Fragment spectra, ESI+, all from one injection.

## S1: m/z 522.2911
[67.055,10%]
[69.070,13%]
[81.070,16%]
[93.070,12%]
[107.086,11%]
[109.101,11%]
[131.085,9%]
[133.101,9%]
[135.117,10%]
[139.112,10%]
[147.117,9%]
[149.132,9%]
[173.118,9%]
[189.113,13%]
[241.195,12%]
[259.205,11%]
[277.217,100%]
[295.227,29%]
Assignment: Precursor ion composition C24H44NO11+; no structure assigned. Eluted at 9.1 min.
Assigned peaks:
- 67.055 C5H7+
- 69.070 C5H9+
- 81.070 C6H9+
- 93.070 C7H9+
- 107.086 C8H11+
- 109.101 C8H13+
- 131.085 C10H11+
- 133.101 C10H13+
- 135.117 C10H15+
- 139.112 C9H15O+
- 147.117 C11H15+
- 149.132 C11H17+
- 173.118 C9H17O3+
- 189.113 C9H17O4+
- 241.195 C18H25+
- 259.205 C18H27O+
- 277.217 C18H29O2+
- 295.227 C18H31O3+

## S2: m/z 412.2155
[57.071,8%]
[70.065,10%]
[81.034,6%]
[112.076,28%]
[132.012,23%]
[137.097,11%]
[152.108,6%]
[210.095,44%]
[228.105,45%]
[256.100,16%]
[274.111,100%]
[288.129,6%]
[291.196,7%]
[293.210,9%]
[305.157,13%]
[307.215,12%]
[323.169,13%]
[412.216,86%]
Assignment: Likely formula C21H33NO5S ([M+H]+, ion C21H34NO5S+). Class: Carboxylic acids and derivatives. (p = 0.88). Eluted at 8.8 min.
Assigned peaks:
- 57.071 C4H9+
- 70.065 C4H8N+
- 81.034 C5H5O+
- 112.076 C6H10NO+
- 132.012 C4H6NO2S+
- 137.097 C9H13O+
- 152.108 C9H14NO+
- 210.095 C11H16NOS+
- 228.105 C11H18NO2S+
- 256.100 C12H18NO3S+
- 274.111 C12H20NO4S+
- 291.196 C18H27O3+
- 305.157 C18H25O2S+
- 307.215 C18H29NO3+•
- 323.169 C18H27O3S+ (loss of C3H7NO2)
- 412.216 precursor

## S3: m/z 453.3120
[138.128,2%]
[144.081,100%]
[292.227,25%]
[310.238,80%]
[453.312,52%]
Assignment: Likely formula C28H40N2O3 ([M+H]+, ion C28H41N2O3+). Class: Indoles and derivatives. (p = 0.97). Eluted at 8.9 min.
Assigned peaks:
- 144.081 C10H10N+
- 292.227 C18H30NO2+
- 310.238 C18H32NO3+
- 453.312 precursor

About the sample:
Source given for the study: 818|Bacteroides thetaiotaomicron
Instrument: Q Exactive
Method: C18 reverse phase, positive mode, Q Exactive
Treatment: Tomato extract
Time: 0 h
Medium: PSB
Extract: C18 SPE, methanol-water (1:1)
Title: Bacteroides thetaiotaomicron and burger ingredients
